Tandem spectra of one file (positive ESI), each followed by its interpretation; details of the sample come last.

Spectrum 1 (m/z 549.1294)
strong (>30%): 549.129 [precursor]
medium (5-30%): 199.025 261.007 291.145 341.125 427.143 [C16H18F3N8O3+] 441.106 455.137 469.101 [C16H15F2N8O7+] 473.079 487.111 [C16H17F2N8O8+] 501.072 [C16H12F3N8O8+] 531.120 [C18H18F3N8O8+]
weak (<5%): 227.019 359.135 413.127 459.116 470.098 [C17H16F2N6O8+•] 488.112 502.075 503.136 532.121
Level 4: C18H19F3N8O9 | [M+H]+. Eluted at 432 s.

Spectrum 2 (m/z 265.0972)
strong (>30%): 120.044 [C7H6NO+] 148.039 [C8H6NO2+] 265.097 [precursor]
medium (5-30%): 93.034 [C6H5O+] 118.065 [C8H8N+] 121.047 149.042 247.086 [C16H11N2O+]
C16H13N2O2+; most likely C16H12N2O2 as [M+H]+. No structure assigned. (p = 0.99). Eluted at 433 s.
Possible structures for C16H12N2O2 [M+H]+ (probability): O=C1Nc2ccccc2C(=O)N2c3ccccc3CC12 0.45; 2-hydroxy-2-(1H-indol-3-yl)-1H-indol-3-one, O=C1c2ccccc2NC1(O)c1c[nH]c2ccccc12 0.04; none of these 0.51

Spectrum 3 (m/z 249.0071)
strong (>30%): 184.972 [C7H5O2S2+] 185.980 [C7H6O2S2+•] 186.988 [C7H7O2S2+] 201.004 [C8H9O2S2+] 202.011 [C8H10O2S2+•] 233.983 [C8H10O2S3+•] 249.007 [precursor]
medium (5-30%): 97.011 [C5H5S+] 109.029 [C6H5O2+] 125.006 [C6H5OS+] 141.000 [C6H5O2S+] 153.000 [C7H5O2S+] 154.007 156.977 [C6H5OS2+] 157.985 158.993 [C6H7OS2+] 167.016 [C8H7O2S+] 187.990 203.008 218.960 [C7H7O2S3+] 234.986 235.980
C9H13O2S3+; most likely C9H12O2S3 as [M+H]+. No structure assigned. Likely class: Phenols. (p = 1.00). Eluted at 463 s.
Possible structures for C9H12O2S3 [M+H]+ (probability): CSc1cc(O)c(SC)c(SC)c1O 0.30; CSc1c(O)cc(O)c(SC)c1SC (in silico) 0.05; CSc1cc(O)c(O)c(SC)c1SC (in silico) 0.03; none of these 0.62

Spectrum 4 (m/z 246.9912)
strong (>30%): 216.945 [C7H5O2S3+] 230.960 [C8H7O2S3+] 231.968 [C8H8O2S3+•] 246.991 [precursor]
medium (5-30%): 109.011 170.993 185.009 [C8H9OS2+] 188.950 [C6H5OS3+] 197.980 198.988 213.003 [C9H9O2S2+] 215.937 217.947 218.941 232.969 233.965
weak (<5%): 110.018 120.081 137.005 157.014 160.954 184.972
[M+H]+ of C9H10O2S3; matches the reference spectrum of CSC1=CC(=O)C(SC)=C(SC)C1=O. Isomers are not excluded. Eluted at 516 s.

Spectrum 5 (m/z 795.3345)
strong (>30%): 409.162 [C22H26NaO6+]
medium (5-30%): 106.998 [C2H3O5+] 360.993 407.988 410.165
weak (<5%): 361.996 362.989 411.167
C44H52NaO12+; most likely C22H26O6 as [2M+Na]+. No structure assigned. Another ion of the same compound would help confirm this. (p = 0.92). Eluted at 516 s.

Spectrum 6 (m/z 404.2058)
strong (>30%): 105.070 [C8H9+] 119.049 [C8H7O+]
medium (5-30%): 91.054 [C7H7+] 93.070 [C7H9+] 120.052 121.065 [C8H9O+] 129.055 [C6H9O3+] 147.066 [C6H11O4+] 265.107 [C14H17O5+] 267.124 283.117 [C14H19O6+] 387.180 [C22H27O6+]
weak (<5%): 69.033 [C4H5O+] 83.049 85.028 99.043 106.074 106.998 111.043 137.060 [C8H9O2+] 360.993
C22H30NO6+; most likely C22H26O6 as [M+NH4]+. No structure assigned. (p = 0.99). Eluted at 521 s.
Possible structures for C22H26O6 [M+NH4]+ (probability): Cc1ccc(C2OC3COC(c4ccc(C)cc4)OC3C(C(O)CO)O2)cc1 0.44; Cc1ccc(C2OCC(C(O)C(O)C3COC(c4ccc(C)cc4)O3)O2)cc1 0.07; Cc1ccc(C2OCC(C3OC(c4ccc(C)cc4)OC3C(O)CO)O2)cc1 0.04; Cc1cccc(C2OC3COC(c4cccc(C)c4)OC3C(C(O)CO)O2)c1 0.03; none of these 0.42

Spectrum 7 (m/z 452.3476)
strong (>30%): 72.080 [C4H10N+] 89.107 [C4H13N2+] 141.102 [C7H13N2O+] 452.347 [precursor]
medium (5-30%): 70.029 [C3H4NO+] 98.060 [C5H8NO+] 99.091 [C5H11N2+] 115.086 [C5H11N2O+] 121.101 [C9H13+] 142.105 158.129 [C7H16N3O+] 281.100 366.302 383.327 [C22H43N2O3+]
weak (<5%): 73.084 98.096 135.117 [C10H15+] 140.118 195.063 277.215 [C18H29O2+] 347.305 [C22H39N2O+] 365.316
Level 4: C25H45N3O4 | [M+H]+. Eluted at 558 s.

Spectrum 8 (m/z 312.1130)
strong (>30%): 167.060 [C11H7N2+] 185.071 [C11H9N2O+] 312.114 [precursor]
medium (5-30%): 168.064 195.056 [C12H7N2O+]
weak (<5%): 213.066
C20H14N3O+; most likely C20H13N3O as [M+H]+. No structure assigned. (p = 0.99). Eluted at 570 s.
Possible structures for C20H13N3O [M+H]+ (probability): (1H-Indol-3-yl)(9H-pyrido[3,4-b]indol-1-yl)methanone, O=C(c1c[nH]c2ccccc12)c1nccc2c1[nH]c1ccccc12 0.50; Marinoquinoline F, O=C(c1c[nH]c2ccccc12)c1nc2ccccc2c2cc[nH]c12 0.12; none of these 0.38

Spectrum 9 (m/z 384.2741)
strong (>30%): 90.055 [C3H8NO2+] 366.264 [C21H36NO4+]
medium (5-30%): 79.054 [C6H7+] 81.070 [C6H9+] 83.085 [C6H11+] 91.055 [C7H7+] 93.070 [C7H9+] 95.085 [C7H11+] 107.086 [C8H11+] 119.085 [C9H11+] 121.101 [C9H13+] 133.101 [C10H13+] 135.117 [C10H15+] 147.117 [C11H15+] 277.216 [C18H29O2+] 348.252 [C21H34NO3+] 367.266 384.275 [precursor]
weak (<5%): 72.044 105.070 [C8H9+] 149.132 [C11H17+] 278.219
C21H38NO5+; most likely C21H37NO5 as [M+H]+. No structure assigned. (p = 0.91). Eluted at 592 s.

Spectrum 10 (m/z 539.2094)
strong (>30%): 195.062 [C8H12NaO4+] 281.100 [C12H18NaO6+] 539.210 [precursor]
medium (5-30%): 282.103 367.137 453.173 [C20H30NaO10+]
weak (<5%): 368.140
Composition C24H36NaO12+; not identified further. (p = 1.00). Eluted at 592 s.

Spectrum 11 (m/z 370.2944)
strong (>30%): 90.055 [C3H8NO2+] 352.284 [C21H38NO3+] 370.294 [precursor]
medium (5-30%): 72.044 [C3H6NO+] 81.070 [C6H9+] 83.085 [C6H11+] 91.056 95.085 [C7H11+] 97.101 [C7H13+] 109.101 [C8H13+] 334.273 [C21H36NO2+] 353.287
weak (<5%): 67.054 69.070 79.054 93.070 [C7H9+] 107.085 119.085 121.101 [C9H13+] 123.117 135.117 263.236
Composition C21H40NO4+; not identified further. (p = 1.00). Eluted at 603 s.

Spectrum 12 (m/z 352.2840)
strong (>30%): 90.055 [C3H8NO2+] 352.284 [precursor]
medium (5-30%): 72.044 [C3H6NO+] 81.070 [C6H9+] 95.085 [C7H11+] 107.085 [C8H11+] 109.101 [C8H13+] 121.100 [C9H13+] 334.273 [C21H36NO2+]
Composition C21H38NO3+; not identified further. (p = 1.00) Possibly an in-source product of scan 11. Eluted at 604 s.

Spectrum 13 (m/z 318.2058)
strong (>30%): 120.081 [C8H10N+] 166.086 [C9H12NO2+]
medium (5-30%): 121.084 135.116 [C10H15+] 167.090
weak (<5%): 93.070 [C7H9+]
Composition C19H28NO3+; not identified further. Likely class: Carboxylic acids and derivatives. (p = 1.00). Eluted at 607 s.

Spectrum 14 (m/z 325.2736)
strong (>30%): 325.274 [precursor]
medium (5-30%): 81.070 [C6H9+] 83.085 [C6H11+] 93.070 [C7H9+] 95.085 [C7H11+]
weak (<5%): 67.054 [C5H7+] 69.070 [C5H9+] 79.054 [C6H7+] 97.102 [C7H13+] 107.085 [C8H11+] 109.101 [C8H13+] 121.101 [C9H13+] 135.117 [C10H15+] 149.132 [C11H17+]
Composition C20H37O3+; not identified further. Likely class: Glycerolipids. (p = 0.99). Eluted at 643 s.

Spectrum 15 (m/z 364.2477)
strong (>30%): 136.075 [C8H10NO+] 165.055 [C9H9O3+] 182.081 [C9H12NO3+]
medium (5-30%): 91.054 [C7H7+] 119.049 [C8H7O+] 123.044 [C7H7O2+] 137.079 147.044 [C9H7O2+] 183.084
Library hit: N-Dodecanoyl-L-Tyrosine; C21H33NO4; [M+H]+; CCCCCCCCCCCC(=O)NC(Cc1ccc(O)cc1)C(=O)O. Chain isomers are possible. Belongs to Organic acids and derivatives > Carboxylic acids and derivatives. Eluted at 644 s.

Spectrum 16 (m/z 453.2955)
strong (>30%): 70.029 [C3H4NO+] 90.055 [C3H8NO2+] 159.076 [C6H11N2O3+] 364.248 [C21H34NO4+]
medium (5-30%): 121.101 [C9H13+] 141.066 [C6H9N2O2+] 160.080 193.133 [C11H17N2O+] 346.238 [C21H32NO3+] 435.285 [C24H39N2O5+]
weak (<5%): 135.117 [C10H15+] 365.250
Composition C24H41N2O6+; not identified further. Likely class: Carboxylic acids and derivatives. (p = 0.94). Eluted at 645 s.

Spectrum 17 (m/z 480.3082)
strong (>30%): 325.273 [C20H37O3+]
medium (5-30%): 81.070 [C6H9+] 83.086 [C6H11+] 95.085 [C7H11+] 97.101 [C7H13+] 135.117 [C10H15+] 326.277 480.309 [precursor]
weak (<5%): 93.070 [C7H9+] 121.101 [C9H13+] 156.041 [C3H11NO4P+]
Composition C23H47NO7P+; not identified further. (p = 1.00). Eluted at 649 s.

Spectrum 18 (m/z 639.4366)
strong (>30%): 120.081 [C8H10N+] 166.086 [C9H12NO2+] 320.222 [C19H30NO3+]
medium (5-30%): 167.090 321.225
weak (<5%): 121.084 149.060 155.143
Composition C38H59N2O6+; not identified further. (p = 0.97). Eluted at 652 s.

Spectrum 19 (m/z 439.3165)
strong (>30%): 70.029 [C3H4NO+] 90.055 [C3H8NO2+] 159.076 [C6H11N2O3+]
medium (5-30%): 141.066 [C6H9N2O2+] 350.269 [C21H36NO3+] 439.316 [precursor]
weak (<5%): 88.039 160.080
Ion formula probably C24H43N2O5+. (p = 0.60). Eluted at 660 s.

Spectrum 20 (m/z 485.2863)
strong (>30%): 313.274 [C19H37O3+]
medium (5-30%): 98.984 155.010 [C3H8O5P+] 314.277 449.267 [C22H42O7P+]
weak (<5%): 71.085 85.101 95.085 109.101 [C8H13+] 173.022 247.057 [C6H16O8P+]
[M+H]+ of LPG 16:0, C22H45O9P; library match, given at the level the spectrum supports. Branching and the place of the chain on the backbone are not determined. Compound class: lysophosphatidylglycerol. Eluted at 669 s.

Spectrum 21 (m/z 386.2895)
strong (>30%): 90.055 [C3H8NO2+] 368.279 [C21H38NO4+] 386.290 [precursor]
medium (5-30%): 72.044 [C3H6NO+] 81.070 [C6H9+] 83.085 [C6H11+] 95.086 [C7H11+] 97.101 [C7H13+] 109.101 [C8H13+] 121.102 [C9H13+] 123.117 [C9H15+] 135.117 [C10H15+] 149.132 [C11H17+] 219.211 [C16H27+] 237.221 [C16H29O+] 255.232 [C16H31O2+] 308.258 [C19H34NO2+] 326.269 [C19H36NO3+] 344.279 [C19H38NO4+] 369.282
weak (<5%): 97.065 [C6H9O+] 327.273
C21H40NO5+; most likely C21H39NO5 as [M+H]+. No structure assigned. (p = 0.97). Eluted at 683 s.

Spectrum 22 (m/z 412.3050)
strong (>30%): 90.055 [C3H8NO2+] 394.294 [C23H40NO4+] 412.304 [precursor]
medium (5-30%): 72.044 [C3H6NO+] 81.069 [C6H9+] 83.085 [C6H11+] 91.056 93.069 [C7H9+] 95.085 [C7H11+] 97.101 [C7H13+] 107.085 [C8H11+] 109.101 [C8H13+] 121.101 [C9H13+] 123.117 [C9H15+] 263.236 [C18H31O+] 281.247 [C18H33O2+] 323.257 [C20H35O3+] 352.284 [C21H38NO3+] 370.294 [C21H40NO4+] 395.297
weak (<5%): 135.116 [C10H15+] 334.273 [C21H36NO2+]
Composition C23H42NO5+; not identified further. (p = 0.99). Eluted at 712 s.

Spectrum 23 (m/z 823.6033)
strong (>30%): 412.304 [C23H42NO5+]
medium (5-30%): 90.054 [C3H8NO2+] 263.236 [C18H31O+] 352.284 [C21H38NO3+] 370.294 [C21H40NO4+] 394.294 [C23H40NO4+] 413.308
weak (<5%): 281.247 323.257 [C20H35O3+] 334.274 353.288 395.299 414.311
Composition C46H83N2O10+; not identified further. (p = 0.92). Eluted at 714 s.

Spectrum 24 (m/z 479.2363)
strong (>30%): 123.116 [C9H15+] 141.015 [C4H6NaO4+] 263.125 [C13H20NaO4+] 479.235 [precursor]
medium (5-30%): 81.069 [C6H9+] 264.129 265.104 310.126 [C13H21NNaO6+] 385.234 [C19H33N2O6+] 432.234
weak (<5%): 95.085 [C7H11+] 124.120 387.213 433.237
C22H36N2NaO8+; most likely C22H36N2O8 as [M+Na]+. No structure assigned. Likely class: Prenol lipids. (p = 0.93). Eluted at 788 s.

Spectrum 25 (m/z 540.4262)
strong (>30%): 102.091 [C5H12NO+] 123.117 [C9H15+] 283.263 [C18H35O2+] 340.321 [C21H42NO2+] 540.424 [precursor]
medium (5-30%): 81.070 [C6H9+] 84.080 [C5H10N+] 284.266 341.324
weak (<5%): 95.085 [C7H11+] 101.024 124.120 128.108 [C7H14NO+] 366.336 [C23H44NO2+]
Composition C31H58NO6+; not identified further. Likely class: Fatty Acyls. (p = 0.99). Eluted at 828 s.

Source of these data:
Organism or sample type: Burkholderia
MS platform: impact
Preparation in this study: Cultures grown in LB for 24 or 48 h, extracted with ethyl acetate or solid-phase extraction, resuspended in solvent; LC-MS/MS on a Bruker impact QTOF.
Run details: strain: Burkholderia cenocepacia J2315; time: 24 h; extract: ethyl acetate; medium: LB
Study: Burkholderia trimethoprim LB
Tags: Burkholderia, Trimethoprim
Accession: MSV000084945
